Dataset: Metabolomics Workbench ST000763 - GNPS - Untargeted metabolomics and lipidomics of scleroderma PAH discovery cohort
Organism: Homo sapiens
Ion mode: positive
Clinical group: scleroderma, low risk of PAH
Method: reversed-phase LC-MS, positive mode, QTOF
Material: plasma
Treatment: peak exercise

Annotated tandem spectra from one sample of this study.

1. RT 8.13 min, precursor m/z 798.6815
250.2548 <0.04>; 264.2694 <0.17> C18H34N+; 282.2788 <0.02>; 391.2849 <0.04>; 600.6096 <0.12> C41H78NO+
602.6247 <0.02>; 618.6187 <0.46> C41H80NO2+; 636.6287 <0.07> C41H82NO3+; 780.6732 <1.00> C47H90NO7+; 798.6820 <0.57> C47H92NO8+ precursor
Annotation: Ion C47H92NO8+, likely [M+H]+ of C47H91NO8; structure open. Class: Sphingolipids.

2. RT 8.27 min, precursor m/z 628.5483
309.2802 <0.01> C20H37O2+; 313.2749 <0.06> C19H37O3+; 355.2843 <0.25> C21H39O4+; 355.3183 <0.05>; 383.3162 <0.21> C23H43O4+
411.3478 <0.20> C25H47O4+; 439.3782 <0.07> C27H51O4+; 467.4111 <0.15> C29H55O4+; 495.4412 <0.06> C31H59O4+; 523.4708 <0.08> C33H63O4+
551.5033 <0.05> C35H67O4+; 593.5497 <0.11>; 611.5530 <0.02>; 628.5499 <1.00> C37H74NO6+ precursor
Annotation: Lipid: TG 34:0 (C37H70O6, [M+NH4]+).

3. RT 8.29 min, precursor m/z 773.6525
184.0733 <0.03> C5H15NO4P+; 264.2683 <0.02> C18H34N+; 369.3564 <0.01>; 392.3881 <0.02> C26H50NO+; 566.5207 <0.01>
614.6253 <0.14> C42H80NO+; 632.6342 <0.40> C42H82NO2+; 692.5222 <0.01>; 712.6118 <0.01>; 755.6451 <0.04> C44H88N2O5P+
756.4877 <0.01>; 756.5148 <0.01>; 773.6517 <1.00> C44H90N2O6P+ precursor
Annotation: Composition C44H90N2O6P+; not identified further. Class: Organic phosphoric acids and derivatives.

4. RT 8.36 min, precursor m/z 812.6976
264.2688 <0.18> C18H34N+; 282.2798 <0.02>; 602.6243 <0.02>; 614.6221 <0.14> C42H80NO+; 616.6371 <0.03>
632.6332 <0.51> C42H82NO2+; 650.6448 <0.08> C42H84NO3+; 794.6854 <1.00> C48H92NO7+; 812.6942 <0.41> C48H94NO8+ precursor
Annotation: Ion C48H94NO8+, likely [M+H]+ of C48H93NO8; structure open. Class: Sphingolipids.

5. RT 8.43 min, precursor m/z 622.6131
236.2374 <0.03>; 250.2529 <0.02>; 252.2689 <0.05> C17H34N+; 264.2691 <0.48> C18H34N+; 282.2798 <0.09> C18H36NO+
574.5908 <0.04> C39H76NO+; 586.5922 <0.14> C40H76NO+; 604.6023 <1.00> C40H78NO2+; 622.6133 <0.29> C40H80NO3+ precursor
Annotation: Head-group and chain ions give ceramide: Cer 18:1;O2/22:0, C40H79NO3, [M+H]+.

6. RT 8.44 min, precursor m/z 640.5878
339.2898 <0.45> C21H39O3+; 341.3055 <0.47> C21H41O3+; 605.5505 <1.00> C39H73O4+; 623.5618 <0.09> C39H75O5+; 640.5881 <0.49> C39H78NO5+ precursor
Annotation: Ion C39H78NO5+, likely [M+NH4]+ of C39H74O5; structure open. Class: Glycerolipids.

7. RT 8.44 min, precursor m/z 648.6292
252.2688 <0.06> C17H34N+; 264.2687 <0.44> C18H34N+; 282.2800 <0.10> C18H36NO+; 600.6070 <0.05> C41H78NO+; 612.6086 <0.18> C42H78NO+
630.6176 <1.00> C42H80NO2+; 648.6279 <0.30> C42H82NO3+ precursor
Annotation: Lipid: Cer 18:1;O2/24:1 (C42H81NO3, [M+H]+).

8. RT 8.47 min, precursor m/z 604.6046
224.2380 <0.02> C15H30N+; 236.2375 <0.21> C16H30N+; 250.2517 <0.02>; 252.2698 <0.02> C17H34N+; 254.2498 <0.04>
264.2693 <0.17> C18H34N+; 282.2795 <0.02> C18H36NO+; 340.3582 <0.01>; 368.3950 <0.01>; 574.5882 <0.03>
586.5941 <0.08> C40H76NO+; 602.6741 <0.01>; 604.6032 <1.00> C40H78NO2+ precursor
Annotation: Composition C40H78NO2+; not identified further. Class: Sphingolipids.

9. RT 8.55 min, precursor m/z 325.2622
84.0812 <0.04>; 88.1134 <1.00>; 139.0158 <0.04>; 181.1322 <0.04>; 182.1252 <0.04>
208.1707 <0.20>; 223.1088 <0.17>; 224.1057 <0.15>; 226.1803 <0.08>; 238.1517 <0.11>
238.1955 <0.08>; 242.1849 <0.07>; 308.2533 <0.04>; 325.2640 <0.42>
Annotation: Not annotated.

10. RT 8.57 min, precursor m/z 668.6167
339.2904 <0.24> C21H39O3+; 369.3381 <0.23> C23H45O3+; 632.6349 <0.05>; 633.5824 <1.00> C41H77O4+; 650.6441 <0.16>
651.6028 <0.07>
Annotation: Level 3: DG 18:1_20:0 | C41H78O5 | [M+NH4]+.

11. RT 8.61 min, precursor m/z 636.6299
252.2695 <0.03>; 264.2689 <0.33> C18H34N+; 278.2851 <0.06> C19H36N+; 282.2796 <0.05> C18H36NO+; 600.6094 <0.10> C41H78NO+
618.6188 <1.00> C41H80NO2+; 636.6270 <0.38> C41H82NO3+ precursor
Annotation: ceramide; Cer 18:1;O2/23:0; C41H81NO3; [M+H]+.

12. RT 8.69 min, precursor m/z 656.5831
183.1743 <0.02> C12H23O+; 281.0150 <0.02>; 309.0434 <0.03>; 383.3149 <0.24> C23H43O4+; 397.3320 <0.02> C24H45O4+
411.3477 <0.15> C25H47O4+; 439.3772 <0.39> C27H51O4+; 467.4117 <0.09> C29H55O4+; 495.4408 <0.28> C31H59O4+; 523.4752 <0.03>
591.3723 <0.05>; 621.4105 <0.02>; 621.5864 <0.03>; 656.5823 <1.00> C39H78NO6+ precursor
Annotation: Lipid: TG 36:0 (C39H74O6, [M+NH4]+).

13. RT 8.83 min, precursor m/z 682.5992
367.3358 <0.04> C27H43+; 383.3156 <0.27> C23H43O4+; 385.3476 <0.40>; 409.3322 <0.29> C25H45O4+; 465.3970 <0.03> C29H53O4+
521.4519 <0.06>; 549.4844 <0.02>; 577.5190 <0.25> C37H69O4+; 646.6412 <0.06>; 647.5882 <0.03>
664.6598 <0.39>; 665.4556 <0.09>; 665.5764 <0.02> C41H77O6+; 682.5982 <1.00> C41H80NO6+ precursor
Annotation: triacylglycerol; TG 38:1; C41H76O6; [M+NH4]+.

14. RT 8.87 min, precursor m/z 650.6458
252.2689 <0.09> C17H34N+; 264.2685 <0.45> C18H34N+; 282.2797 <0.15> C18H36NO+; 368.3887 <0.04>; 602.6229 <0.07> C41H80NO+
614.6230 <0.27> C42H80NO+; 632.6318 <1.00> C42H82NO2+; 650.6429 <0.26> C42H84NO3+ precursor
Annotation: [M+H]+ of Cer 18:1;O2/24:0, C42H83NO3 (rule-based lipid annotation).

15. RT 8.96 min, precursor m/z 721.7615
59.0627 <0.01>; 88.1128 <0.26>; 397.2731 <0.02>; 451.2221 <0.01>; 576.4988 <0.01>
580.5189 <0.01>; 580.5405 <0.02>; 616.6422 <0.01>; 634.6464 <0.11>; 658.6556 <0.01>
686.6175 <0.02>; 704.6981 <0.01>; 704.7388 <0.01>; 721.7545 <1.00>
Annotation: Unassigned.

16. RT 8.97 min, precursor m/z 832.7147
88.1127 <0.01> C5H14N+; 184.0728 <0.09> C5H15NO4P+; 221.0855 <0.02>; 267.0026 <0.01>; 281.0517 <0.04>
341.0160 <0.01>; 355.0695 <0.08>; 356.0684 <0.02>; 415.0360 <0.01>; 429.0898 <0.02>
503.1068 <0.02>; 649.5177 <0.01> C36H74O7P+; 773.5081 <0.01>; 832.7146 <1.00> C48H99NO7P+ precursor
Annotation: [M+H]+ of PC O-40:0, C48H98NO7P (rule-based lipid annotation).

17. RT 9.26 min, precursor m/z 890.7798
261.2213 <0.04> C18H29O+; 573.4879 <0.16> C37H65O4+; 575.5009 <0.05>; 576.5063 <0.03>; 577.5195 <0.21> C37H69O4+
591.4864 <0.04>; 593.5051 <0.02>; 599.5049 <0.21>; 601.5140 <0.08>; 617.5065 <0.03>
837.7330 <0.08> C55H97O5+; 855.7452 <0.87> C55H99O6+; 873.7548 <0.06> C55H101O7+; 890.7769 <1.00> C55H104NO7+ precursor
Annotation: Ion C55H104NO7+, likely [M+NH4]+ of C55H100O7; structure open. Class: Glycerolipids.

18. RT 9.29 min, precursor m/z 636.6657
268.2998 <0.16> C18H38N+; 286.3105 <0.03> C18H40NO+; 368.3894 <0.06> C24H50NO+; 618.6555 <0.23> C42H84NO+; 619.6357 <0.02>
636.6668 <1.00> C42H86NO2+ precursor
Annotation: Composition C42H86NO2+; not identified further.

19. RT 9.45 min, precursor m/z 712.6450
239.2376 <0.01>; 411.3464 <0.04> C25H47O4+; 439.3795 <0.57> C27H51O4+; 467.4098 <0.19> C29H55O4+; 495.4403 <0.25> C31H59O4+
523.4716 <0.13> C33H63O4+; 551.5034 <0.30> C35H67O4+; 712.6483 <1.00> C43H86NO6+ precursor
Annotation: Level 3: TG 40:0 | C43H82O6 | [M+NH4]+.

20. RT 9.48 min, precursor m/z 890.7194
337.2737 <0.01> C21H37O3+; 571.4736 <0.03> C37H63O4+; 575.5042 <0.02> C37H67O4+; 577.5163 <0.04>; 591.4974 <0.10> C37H67O5+
593.4559 <0.03> C39H61O4+; 593.5106 <0.01>; 595.4690 <0.11>; 597.4904 <0.08> C39H65O4+; 603.5352 <0.02> C39H71O4+
617.5113 <0.07>; 619.4725 <0.01> C41H63O4+; 873.6969 <0.07> C57H93O6+; 890.7260 <1.00> C57H96NO6+ precursor
Annotation: triacylglycerol; TG 54:9; C57H92O6; [M+NH4]+.

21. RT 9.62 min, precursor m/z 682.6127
147.1173 <0.02>; 161.1314 <0.03>; 279.2313 <0.03>; 297.2429 <0.11> C18H33O3+; 369.3526 <1.00> C27H45+
647.6265 <0.02>; 665.5836 <0.14>; 682.6148 <0.35> C45H80NO3+ precursor
Annotation: [M+NH4]+ of CE 18:2;O, C45H76O3.

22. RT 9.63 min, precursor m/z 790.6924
491.4099 <0.07> C31H55O4+; 493.4250 <0.10> C31H57O4+; 495.4402 <0.12> C31H59O4+; 517.4257 <0.14> C33H57O4+; 519.4389 <0.07> C33H59O4+
521.4554 <0.02> C33H61O4+; 545.4566 <0.08> C35H61O4+; 547.4715 <0.06> C35H63O4+; 549.4913 <0.03> C35H65O4+; 573.4872 <0.09> C37H65O4+
575.5016 <0.14> C37H67O4+; 601.5201 <0.03> C39H69O4+; 773.6621 <0.05>; 790.6906 <1.00> C49H92NO6+ precursor
Annotation: [M+NH4]+ of TG 46:3, C49H88O6 (rule-based lipid annotation).

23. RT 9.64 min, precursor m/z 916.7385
311.2588 <0.03> C19H35O3+; 571.4723 <0.10> C37H63O4+; 595.4720 <0.09> C39H63O4+; 597.4877 <0.18> C39H65O4+; 599.5037 <0.02> C39H67O4+
601.5182 <0.06> C39H69O4+; 617.5112 <0.04>; 619.5314 <0.03> C39H71O5+; 621.4879 <0.05> C41H65O4+; 623.5023 <0.05> C41H67O4+
645.4859 <0.03> C43H65O4+; 881.7536 <0.03>; 899.7155 <0.10> C59H95O6+; 916.7377 <1.00> C59H98NO6+ precursor
Annotation: triacylglycerol; TG 56:10; C59H94O6; [M+NH4]+.

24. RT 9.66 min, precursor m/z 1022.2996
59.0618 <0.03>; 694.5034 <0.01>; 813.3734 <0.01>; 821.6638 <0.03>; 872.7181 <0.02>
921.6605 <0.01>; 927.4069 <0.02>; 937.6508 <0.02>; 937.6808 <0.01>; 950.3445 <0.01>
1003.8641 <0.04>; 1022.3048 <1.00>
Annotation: Unknown.

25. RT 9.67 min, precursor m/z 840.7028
495.4398 <0.13> C31H59O4+; 519.4385 <0.03>; 521.4527 <0.06>; 541.4271 <0.02> C35H57O4+; 543.4414 <0.02> C35H59O4+
567.4404 <0.04> C37H59O4+; 569.4533 <0.02>; 573.4865 <0.03> C37H65O4+; 575.5016 <0.05> C37H67O4+; 595.4735 <0.04> C39H63O4+
599.5051 <0.02> C39H67O4+; 601.5198 <0.13> C39H69O4+; 823.6783 <0.08> C53H91O6+; 840.7062 <1.00> C53H94NO6+ precursor
Annotation: Lipid: TG 50:6 (C53H90O6, [M+NH4]+).

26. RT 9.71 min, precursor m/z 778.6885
221.0474 <0.07>; 473.3293 <0.12>; 479.4116 <0.04> C30H55O4+; 505.4254 <0.06> C32H57O4+; 507.4407 <0.15> C32H59O4+
521.4555 <0.09> C33H61O4+; 522.5246 <0.07> C34H68NO2+; 533.4601 <0.05> C34H61O4+; 535.4735 <0.07> C34H63O4+; 577.5179 <0.08> C37H69O4+
725.6102 <0.05>; 743.6208 <0.41>; 761.6287 <0.07>; 778.6842 <1.00> C48H92NO6+ precursor
Annotation: Lipid: TG 45:2 (C48H88O6, [M+NH4]+).

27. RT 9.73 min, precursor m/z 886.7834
88.1137 <0.05>; 573.4850 <0.03>; 575.5030 <1.00> C37H67O4+; 577.5170 <0.41> C37H69O4+; 599.5094 <0.03>
603.5317 <0.03>; 613.4829 <0.05>; 627.5342 <0.05> C41H71O4+; 869.7144 <0.34>
Annotation: Lipid: TG 53:4 (C56H100O6, [M+NH4]+).

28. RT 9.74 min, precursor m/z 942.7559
201.1626 <0.02>; 267.2107 <0.02> C20H27+; 285.2204 <0.02> C20H29O+; 337.2734 <0.05> C21H37O3+; 339.2896 <0.04> C21H39O3+
597.4857 <0.19> C39H65O4+; 621.4857 <0.21> C41H65O4+; 623.5009 <0.34>; 643.4694 <0.04>; 645.4847 <0.06>
647.5001 <0.06>; 649.5179 <0.03> C43H69O4+; 925.7240 <0.15>; 942.7485 <1.00> C61H100NO6+ precursor
Annotation: Level 3: TG 58:11 | C61H96O6 | [M+NH4]+.

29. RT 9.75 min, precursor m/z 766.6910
467.4104 <0.40> C29H55O4+; 493.4262 <0.58> C31H57O4+; 495.4412 <0.23> C31H59O4+; 507.4426 <0.02>; 509.4554 <0.01>
521.4570 <0.38> C33H61O4+; 523.4713 <0.08> C33H63O4+; 549.4882 <0.36> C35H65O4+; 577.5198 <0.40> C37H69O4+; 749.6631 <0.02>
766.6902 <1.00> C47H92NO6+ precursor
Annotation: triacylglycerol; TG 44:1; C47H88O6; [M+NH4]+.

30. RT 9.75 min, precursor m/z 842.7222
543.4415 <0.06> C35H59O4+; 545.4565 <0.13> C35H61O4+; 547.4726 <0.27> C35H63O4+; 549.4873 <0.10> C35H65O4+; 569.4572 <0.07> C37H61O4+
571.4735 <0.12> C37H63O4+; 573.4889 <0.03> C37H65O4+; 575.5025 <0.05> C37H67O4+; 597.4881 <0.15> C39H65O4+; 599.5032 <0.06> C39H67O4+
601.5198 <0.04> C39H69O4+; 807.6865 <0.03> C53H91O5+; 825.6973 <0.17> C53H93O6+; 842.7214 <1.00> C53H96NO6+ precursor
Annotation: [M+NH4]+ of TG 50:5, C53H92O6 (rule-based lipid annotation). Sum composition; the individual chains are not resolved.

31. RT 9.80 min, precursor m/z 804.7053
505.4239 <0.13> C32H57O4+; 507.4407 <0.04> C32H59O4+; 509.4560 <0.03> C32H61O4+; 522.5264 <0.02> C34H68NO2+; 531.4384 <0.04>
533.4569 <0.07> C34H61O4+; 547.4722 <0.07> C35H63O4+; 559.4725 <0.02> C36H63O4+; 561.4935 <0.02>; 575.5020 <0.12> C37H67O4+
603.5333 <0.27> C39H71O4+; 786.7675 <0.02>; 787.6798 <0.02> C50H91O6+; 804.7067 <1.00> C50H94NO6+ precursor
Annotation: Level 3: TG 47:3 | C50H90O6 | [M+NH4]+.

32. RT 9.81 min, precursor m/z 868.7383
261.2223 <0.03> C18H29O+; 521.4550 <0.02> C33H61O4+; 547.4725 <0.04> C35H63O4+; 569.4564 <0.10> C37H61O4+; 571.4721 <0.18> C37H63O4+
573.4882 <0.34> C37H65O4+; 575.5031 <0.16> C37H67O4+; 595.4722 <0.12> C39H63O4+; 597.4883 <0.22> C39H65O4+; 599.5036 <0.04> C39H67O4+
601.5187 <0.04> C39H69O4+; 833.7012 <0.03> C55H93O5+; 851.7131 <0.25> C55H95O6+; 868.7361 <1.00> C55H98NO6+ precursor
Annotation: [M+NH4]+ of TG 52:6, C55H94O6 (rule-based lipid annotation).

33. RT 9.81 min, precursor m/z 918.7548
311.2440 <0.03>; 337.2734 <0.04> C21H37O3+; 339.2895 <0.03> C21H39O3+; 573.4860 <0.31> C37H65O4+; 597.4861 <0.23> C39H65O4+
599.5007 <0.25>; 619.4704 <0.06> C41H63O4+; 621.4857 <0.15> C41H65O4+; 623.5018 <0.15> C41H67O4+; 625.5165 <0.05>
647.5022 <0.09> C43H67O4+; 883.7087 <0.02>; 901.7254 <0.21> C59H97O6+; 918.7503 <1.00> C59H100NO6+ precursor
Annotation: [M+NH4]+ of TG 56:9, C59H96O6 (rule-based lipid annotation).
